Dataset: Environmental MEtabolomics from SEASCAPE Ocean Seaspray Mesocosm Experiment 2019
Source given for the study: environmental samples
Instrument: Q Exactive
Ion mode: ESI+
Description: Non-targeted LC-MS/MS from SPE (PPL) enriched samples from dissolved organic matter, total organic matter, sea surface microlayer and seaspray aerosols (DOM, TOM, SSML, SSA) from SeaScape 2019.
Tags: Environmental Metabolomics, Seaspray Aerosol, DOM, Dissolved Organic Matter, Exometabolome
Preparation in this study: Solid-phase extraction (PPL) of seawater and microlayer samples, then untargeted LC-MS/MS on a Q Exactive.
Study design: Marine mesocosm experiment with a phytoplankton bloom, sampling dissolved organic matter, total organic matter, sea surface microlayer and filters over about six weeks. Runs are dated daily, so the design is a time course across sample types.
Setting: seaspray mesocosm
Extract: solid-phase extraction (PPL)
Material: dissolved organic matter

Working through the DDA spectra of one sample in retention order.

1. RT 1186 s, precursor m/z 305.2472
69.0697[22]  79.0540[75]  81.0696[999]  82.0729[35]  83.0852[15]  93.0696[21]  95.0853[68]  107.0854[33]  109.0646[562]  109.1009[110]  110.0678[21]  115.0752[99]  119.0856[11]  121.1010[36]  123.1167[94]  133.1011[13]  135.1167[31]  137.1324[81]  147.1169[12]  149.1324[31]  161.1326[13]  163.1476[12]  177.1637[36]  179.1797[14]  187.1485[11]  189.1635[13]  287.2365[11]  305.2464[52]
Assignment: Composition C20H33O2+; not identified further. Confidence 1.00.
Peak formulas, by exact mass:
305.2464 = C20H33O2+ precursor
137.1324 = C10H17+
123.1167 = C9H15+
115.0752 = C6H11O2+
109.1009 = C8H13+
109.0646 = C7H9O+
95.0853 = C7H11+
81.0696 = C6H9+
79.0540 = C6H7+

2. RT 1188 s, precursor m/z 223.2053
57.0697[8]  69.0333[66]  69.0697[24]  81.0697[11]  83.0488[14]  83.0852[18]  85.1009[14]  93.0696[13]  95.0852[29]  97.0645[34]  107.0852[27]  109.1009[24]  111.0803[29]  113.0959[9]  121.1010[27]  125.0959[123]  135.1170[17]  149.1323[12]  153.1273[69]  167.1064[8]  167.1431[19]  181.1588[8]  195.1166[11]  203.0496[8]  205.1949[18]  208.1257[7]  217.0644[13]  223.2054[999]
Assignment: Likely formula C15H26O ([M+H]+, ion C15H27O+). Confidence 0.98.
Chance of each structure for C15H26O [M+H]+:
3-heptyl-5,5-dimethylcyclohex-2-en-1-one, CCCCCCCC1=CC(=O)CC(C)(C)C1 (0.43)
something else (0.57)
Peak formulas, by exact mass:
223.2054 = C15H27O+ precursor
205.1949 = C15H25+
181.1588 = C12H21O+
167.1431 = C11H19O+
153.1273 = C10H17O+
149.1323 = C11H17+
135.1170 = C10H15+
125.0959 = C8H13O+
121.1010 = C9H13+
113.0959 = C7H13O+
111.0803 = C7H11O+
109.1009 = C8H13+
107.0852 = C8H11+
97.0645 = C6H9O+
95.0852 = C7H11+
93.0696 = C7H9+
85.1009 = C6H13+
83.0852 = C6H11+
83.0488 = C5H7O+
81.0697 = C6H9+
69.0697 = C5H9+
69.0333 = C4H5O+
57.0697 = C4H9+

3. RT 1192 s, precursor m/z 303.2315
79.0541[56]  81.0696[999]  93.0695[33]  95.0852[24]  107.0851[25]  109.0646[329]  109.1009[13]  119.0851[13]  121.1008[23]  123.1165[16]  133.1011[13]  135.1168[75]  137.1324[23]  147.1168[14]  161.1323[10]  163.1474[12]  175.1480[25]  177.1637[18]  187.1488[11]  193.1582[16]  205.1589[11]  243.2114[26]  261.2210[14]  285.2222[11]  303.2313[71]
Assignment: Composition C20H31O2+; not identified further. Confidence 0.99.
Peak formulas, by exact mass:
303.2313 = C20H31O2+ precursor
135.1168 = C10H15+
109.0646 = C7H9O+
81.0696 = C6H9+
79.0541 = C6H7+

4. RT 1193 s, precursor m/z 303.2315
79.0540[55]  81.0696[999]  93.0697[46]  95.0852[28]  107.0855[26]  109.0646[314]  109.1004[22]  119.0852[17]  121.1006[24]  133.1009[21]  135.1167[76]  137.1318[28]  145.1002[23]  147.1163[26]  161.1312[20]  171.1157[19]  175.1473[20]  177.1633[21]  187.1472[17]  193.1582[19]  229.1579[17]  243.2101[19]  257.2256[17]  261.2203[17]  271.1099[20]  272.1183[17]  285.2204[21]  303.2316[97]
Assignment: Composition C20H31O2+; not identified further. Confidence 0.99.
Peak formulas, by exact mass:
303.2316 = C20H31O2+ precursor
135.1167 = C10H15+
109.0646 = C7H9O+
93.0697 = C7H9+
81.0696 = C6H9+
79.0540 = C6H7+

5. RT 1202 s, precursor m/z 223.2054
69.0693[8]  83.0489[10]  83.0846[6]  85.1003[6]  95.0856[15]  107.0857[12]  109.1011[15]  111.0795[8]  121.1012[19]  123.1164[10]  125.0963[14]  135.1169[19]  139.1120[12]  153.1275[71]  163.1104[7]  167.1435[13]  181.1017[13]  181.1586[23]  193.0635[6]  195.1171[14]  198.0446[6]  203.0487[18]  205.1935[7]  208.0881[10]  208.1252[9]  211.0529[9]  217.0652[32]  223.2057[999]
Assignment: Likely formula C15H26O ([M+H]+, ion C15H27O+). Confidence 0.98.
Peak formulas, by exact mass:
223.2057 = C15H27O+ precursor
181.1586 = C12H21O+
167.1435 = C11H19O+
153.1275 = C10H17O+
139.1120 = C9H15O+
135.1169 = C10H15+
125.0963 = C8H13O+
123.1164 = C9H15+
121.1012 = C9H13+
111.0795 = C7H11O+
109.1011 = C8H13+
107.0857 = C8H11+
95.0856 = C7H11+
85.1003 = C6H13+
83.0846 = C6H11+
83.0489 = C5H7O+
69.0693 = C5H9+

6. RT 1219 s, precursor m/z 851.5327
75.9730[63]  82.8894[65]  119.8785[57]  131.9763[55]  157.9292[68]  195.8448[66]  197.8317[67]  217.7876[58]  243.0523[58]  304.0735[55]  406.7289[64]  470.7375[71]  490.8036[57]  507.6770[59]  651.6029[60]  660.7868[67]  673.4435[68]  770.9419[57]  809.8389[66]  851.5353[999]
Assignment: Unknown.

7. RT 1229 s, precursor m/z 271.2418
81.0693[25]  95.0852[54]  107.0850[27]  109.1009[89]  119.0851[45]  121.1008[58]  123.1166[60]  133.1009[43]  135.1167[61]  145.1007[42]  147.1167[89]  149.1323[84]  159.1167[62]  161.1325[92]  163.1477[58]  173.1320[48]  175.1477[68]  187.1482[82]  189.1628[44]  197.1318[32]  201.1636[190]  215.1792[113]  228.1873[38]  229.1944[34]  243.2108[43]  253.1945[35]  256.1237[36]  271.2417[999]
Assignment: Composition C20H31+; not identified further. Confidence 1.00.
Peak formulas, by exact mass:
271.2417 = C20H31+ precursor
243.2108 = C18H27+
229.1944 = C17H25+
228.1873 = C17H24+•
215.1792 = C16H23+
201.1636 = C15H21+
189.1628 = C14H21+
187.1482 = C14H19+
175.1477 = C13H19+
173.1320 = C13H17+
163.1477 = C12H19+
161.1325 = C12H17+
159.1167 = C12H15+
149.1323 = C11H17+
147.1167 = C11H15+
145.1007 = C11H13+
135.1167 = C10H15+
133.1009 = C10H13+
123.1166 = C9H15+
121.1008 = C9H13+
119.0851 = C9H11+
109.1009 = C8H13+
107.0850 = C8H11+
95.0852 = C7H11+
81.0693 = C6H9+

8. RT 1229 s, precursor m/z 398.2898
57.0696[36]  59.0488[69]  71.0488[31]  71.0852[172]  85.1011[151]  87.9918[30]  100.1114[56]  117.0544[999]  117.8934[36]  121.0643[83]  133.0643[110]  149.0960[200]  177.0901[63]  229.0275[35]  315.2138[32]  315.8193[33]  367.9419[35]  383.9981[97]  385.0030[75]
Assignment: Likely formula C22H36O5 ([M+NH4]+, ion C22H40NO5+). Confidence 0.95.
Peak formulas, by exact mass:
177.0901 = C11H13O2+
149.0960 = C10H13O+
133.0643 = C9H9O+
121.0643 = C8H9O+
117.0544 = C5H9O3+
85.1011 = C6H13+
71.0852 = C5H11+
59.0488 = C3H7O+

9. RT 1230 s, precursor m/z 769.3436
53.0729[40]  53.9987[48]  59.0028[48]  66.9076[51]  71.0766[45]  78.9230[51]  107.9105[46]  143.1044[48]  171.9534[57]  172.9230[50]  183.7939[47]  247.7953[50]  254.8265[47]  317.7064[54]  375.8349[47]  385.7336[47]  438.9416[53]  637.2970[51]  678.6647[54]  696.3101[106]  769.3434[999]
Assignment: Unassigned.

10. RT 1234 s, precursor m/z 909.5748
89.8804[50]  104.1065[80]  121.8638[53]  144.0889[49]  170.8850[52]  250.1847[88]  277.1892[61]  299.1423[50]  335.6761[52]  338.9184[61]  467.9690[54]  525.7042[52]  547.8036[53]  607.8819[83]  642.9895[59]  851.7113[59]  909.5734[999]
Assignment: Unknown.

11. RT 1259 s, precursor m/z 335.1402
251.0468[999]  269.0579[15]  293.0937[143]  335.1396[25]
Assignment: Likely formula C18H23O4P ([M+H]+, ion C18H24O4P+). Class: Organic phosphoric acids and derivatives. Confidence 0.98.
Chance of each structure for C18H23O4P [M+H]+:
bis(2-propan-2-ylphenyl) hydrogen phosphate, CC(C)c1ccccc1OP(=O)(O)Oc1ccccc1C(C)C (0.06)
bis(4-propan-2-ylphenyl) hydrogen phosphate, CC(C)c1ccc(OP(=O)(O)Oc2ccc(C(C)C)cc2)cc1 (0.06)
bis(3-propan-2-ylphenyl) hydrogen phosphate, CC(C)c1cccc(OP(=O)(O)Oc2cccc(C(C)C)c2)c1 (0.06)
something else (0.82)
Peak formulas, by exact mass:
335.1396 = C18H24O4P+ precursor
293.0937 = C15H18O4P+
251.0468 = C12H12O4P+

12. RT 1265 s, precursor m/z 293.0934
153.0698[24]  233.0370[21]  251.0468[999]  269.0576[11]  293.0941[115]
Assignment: Likely formula C15H17O4P ([M+H]+, ion C15H18O4P+). Class: Organic phosphoric acids and derivatives. Confidence 0.99.
Chance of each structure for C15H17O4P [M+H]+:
Isopropyl diphenyl phosphate, CC(C)OP(=O)(Oc1ccccc1)Oc1ccccc1 (0.22)
something else (0.78)
Peak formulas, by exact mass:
293.0941 = C15H18O4P+ precursor
251.0468 = C12H12O4P+

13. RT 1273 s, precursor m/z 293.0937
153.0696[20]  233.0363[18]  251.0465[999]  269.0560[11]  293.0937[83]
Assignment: Likely formula C15H17O4P ([M+H]+, ion C15H18O4P+). Class: Organic phosphoric acids and derivatives. Confidence 0.99.
Chance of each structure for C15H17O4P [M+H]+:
Isopropyl diphenyl phosphate, CC(C)OP(=O)(Oc1ccccc1)Oc1ccccc1 (0.22)
something else (0.78)
Peak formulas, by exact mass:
293.0937 = C15H18O4P+ precursor
251.0465 = C12H12O4P+

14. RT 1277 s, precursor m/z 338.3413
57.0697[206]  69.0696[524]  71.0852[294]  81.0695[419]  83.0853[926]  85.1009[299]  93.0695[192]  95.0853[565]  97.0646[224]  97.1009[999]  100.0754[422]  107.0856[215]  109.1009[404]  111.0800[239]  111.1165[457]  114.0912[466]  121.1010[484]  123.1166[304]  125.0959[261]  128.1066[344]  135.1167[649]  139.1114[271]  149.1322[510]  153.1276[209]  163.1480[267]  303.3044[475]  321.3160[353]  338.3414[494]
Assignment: C22H43NO, seen as [M+H]+: FA 22:1 amide.
Peak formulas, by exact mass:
338.3414 = C22H44NO+ precursor
303.3044 = C22H39+
163.1480 = C12H19+
153.1276 = C10H17O+
149.1322 = C11H17+
139.1114 = C9H15O+
135.1167 = C10H15+
128.1066 = C7H14NO+
125.0959 = C8H13O+
123.1166 = C9H15+
121.1010 = C9H13+
114.0912 = C6H12NO+
111.1165 = C8H15+
111.0800 = C7H11O+
109.1009 = C8H13+
107.0856 = C8H11+
100.0754 = C5H10NO+
97.1009 = C7H13+
97.0646 = C6H9O+
95.0853 = C7H11+
93.0695 = C7H9+
85.1009 = C6H13+
83.0853 = C6H11+
81.0695 = C6H9+
71.0852 = C5H11+
69.0696 = C5H9+
57.0697 = C4H9+

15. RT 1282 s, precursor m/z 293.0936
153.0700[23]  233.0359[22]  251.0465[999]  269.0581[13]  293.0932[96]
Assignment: Likely formula C15H17O4P ([M+H]+, ion C15H18O4P+). Class: Organic phosphoric acids and derivatives. Confidence 0.99.
Chance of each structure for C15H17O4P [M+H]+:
Isopropyl diphenyl phosphate, CC(C)OP(=O)(Oc1ccccc1)Oc1ccccc1 (0.22)
something else (0.78)
Peak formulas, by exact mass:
293.0932 = C15H18O4P+ precursor
251.0465 = C12H12O4P+

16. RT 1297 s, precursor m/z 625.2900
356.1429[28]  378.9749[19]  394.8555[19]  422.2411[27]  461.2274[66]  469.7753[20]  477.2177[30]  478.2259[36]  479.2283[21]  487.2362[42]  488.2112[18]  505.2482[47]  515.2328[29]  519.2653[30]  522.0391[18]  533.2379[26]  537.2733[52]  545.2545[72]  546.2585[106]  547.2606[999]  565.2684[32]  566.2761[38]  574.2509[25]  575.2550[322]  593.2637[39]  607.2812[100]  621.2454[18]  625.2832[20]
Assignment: Formula only (level 4): C34H41FN2O8, [M+H]+.
Peak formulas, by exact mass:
625.2832 = C34H42FN2O8+ precursor
607.2812 = C34H40FN2O7+
575.2550 = C33H36FN2O6+
547.2606 = C32H36FN2O5+
546.2585 = C33H38O7+•
545.2545 = C30H38FO8+
487.2362 = C33H31N2O2+

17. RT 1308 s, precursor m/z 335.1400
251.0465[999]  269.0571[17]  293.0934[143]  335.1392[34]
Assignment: Likely formula C18H23O4P ([M+H]+, ion C18H24O4P+). Class: Organic phosphoric acids and derivatives. Confidence 0.98.
Chance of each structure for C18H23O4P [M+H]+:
bis(2-propan-2-ylphenyl) hydrogen phosphate, CC(C)c1ccccc1OP(=O)(O)Oc1ccccc1C(C)C (0.06)
bis(4-propan-2-ylphenyl) hydrogen phosphate, CC(C)c1ccc(OP(=O)(O)Oc2ccc(C(C)C)cc2)cc1 (0.06)
bis(3-propan-2-ylphenyl) hydrogen phosphate, CC(C)c1cccc(OP(=O)(O)Oc2cccc(C(C)C)c2)c1 (0.06)
something else (0.82)
Peak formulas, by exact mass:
335.1392 = C18H24O4P+ precursor
293.0934 = C15H18O4P+
251.0465 = C12H12O4P+

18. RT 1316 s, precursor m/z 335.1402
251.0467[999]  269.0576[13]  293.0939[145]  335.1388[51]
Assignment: Likely formula C18H23O4P ([M+H]+, ion C18H24O4P+). Class: Organic phosphoric acids and derivatives. Confidence 0.98.
Chance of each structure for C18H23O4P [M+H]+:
bis(2-propan-2-ylphenyl) hydrogen phosphate, CC(C)c1ccccc1OP(=O)(O)Oc1ccccc1C(C)C (0.06)
bis(4-propan-2-ylphenyl) hydrogen phosphate, CC(C)c1ccc(OP(=O)(O)Oc2ccc(C(C)C)cc2)cc1 (0.06)
bis(3-propan-2-ylphenyl) hydrogen phosphate, CC(C)c1cccc(OP(=O)(O)Oc2cccc(C(C)C)c2)c1 (0.06)
something else (0.82)
Peak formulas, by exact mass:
335.1388 = C18H24O4P+ precursor
293.0939 = C15H18O4P+
251.0467 = C12H12O4P+

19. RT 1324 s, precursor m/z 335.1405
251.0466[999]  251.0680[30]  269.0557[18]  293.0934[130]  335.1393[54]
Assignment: Likely formula C18H23O4P ([M+H]+, ion C18H24O4P+). Confidence 0.98.
Chance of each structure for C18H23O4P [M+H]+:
bis(2-propan-2-ylphenyl) hydrogen phosphate, CC(C)c1ccccc1OP(=O)(O)Oc1ccccc1C(C)C (0.06)
bis(4-propan-2-ylphenyl) hydrogen phosphate, CC(C)c1ccc(OP(=O)(O)Oc2ccc(C(C)C)cc2)cc1 (0.06)
bis(3-propan-2-ylphenyl) hydrogen phosphate, CC(C)c1cccc(OP(=O)(O)Oc2cccc(C(C)C)c2)c1 (0.06)
something else (0.82)
Peak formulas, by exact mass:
335.1393 = C18H24O4P+ precursor
293.0934 = C15H18O4P+
251.0466 = C12H12O4P+

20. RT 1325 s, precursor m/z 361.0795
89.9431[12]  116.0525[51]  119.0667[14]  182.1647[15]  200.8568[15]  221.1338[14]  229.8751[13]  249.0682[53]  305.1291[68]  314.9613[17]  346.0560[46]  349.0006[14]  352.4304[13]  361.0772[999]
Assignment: Unknown.

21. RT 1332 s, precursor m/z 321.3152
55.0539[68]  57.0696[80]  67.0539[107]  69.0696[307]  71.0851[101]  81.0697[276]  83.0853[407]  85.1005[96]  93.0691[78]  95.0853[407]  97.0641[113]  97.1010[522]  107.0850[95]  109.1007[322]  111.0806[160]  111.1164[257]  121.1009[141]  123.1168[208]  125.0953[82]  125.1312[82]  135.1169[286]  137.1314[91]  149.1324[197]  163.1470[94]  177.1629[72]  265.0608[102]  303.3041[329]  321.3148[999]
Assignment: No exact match. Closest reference: FA 18:1 ([M+H-H2O]+ 265.2526), shifted by +56.0626 (+C4H8). 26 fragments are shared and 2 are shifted. That gives C22H41O+. Likely change: C4H8 more (longer chain).
Peak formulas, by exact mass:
321.3148 = C22H41O+ precursor
303.3041 = C22H39+
177.1629 = C13H21+
163.1470 = C12H19+
149.1324 = C11H17+
137.1314 = C10H17+
135.1169 = C10H15+
125.0953 = C8H13O+
123.1168 = C9H15+
121.1009 = C9H13+
111.1164 = C8H15+
111.0806 = C7H11O+
109.1007 = C8H13+
107.0850 = C8H11+
97.1010 = C7H13+
97.0641 = C6H9O+
95.0853 = C7H11+
93.0691 = C7H9+
85.1005 = C6H13+
83.0853 = C6H11+
81.0697 = C6H9+
71.0851 = C5H11+
69.0696 = C5H9+
67.0539 = C5H7+
57.0696 = C4H9+
55.0539 = C4H7+

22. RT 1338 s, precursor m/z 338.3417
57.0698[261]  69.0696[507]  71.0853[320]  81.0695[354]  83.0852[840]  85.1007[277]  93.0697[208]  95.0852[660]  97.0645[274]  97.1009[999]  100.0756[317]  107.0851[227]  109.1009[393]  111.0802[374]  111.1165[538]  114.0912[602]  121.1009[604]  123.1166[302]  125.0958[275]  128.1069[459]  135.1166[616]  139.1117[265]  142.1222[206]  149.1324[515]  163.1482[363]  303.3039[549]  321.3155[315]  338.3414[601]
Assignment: Lipid FA 22:1 amide (C22H43NO, [M+H]+), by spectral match. Class: fatty acid amide.
Peak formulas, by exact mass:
338.3414 = C22H44NO+ precursor
321.3155 = C22H41O+
303.3039 = C22H39+
163.1482 = C12H19+
149.1324 = C11H17+
142.1222 = C8H16NO+
139.1117 = C9H15O+
135.1166 = C10H15+
128.1069 = C7H14NO+
125.0958 = C8H13O+
123.1166 = C9H15+
121.1009 = C9H13+
114.0912 = C6H12NO+
111.1165 = C8H15+
111.0802 = C7H11O+
109.1009 = C8H13+
107.0851 = C8H11+
100.0756 = C5H10NO+
97.1009 = C7H13+
97.0645 = C6H9O+
95.0852 = C7H11+
93.0697 = C7H9+
85.1007 = C6H13+
83.0852 = C6H11+
81.0695 = C6H9+
71.0853 = C5H11+
69.0696 = C5H9+
57.0698 = C4H9+
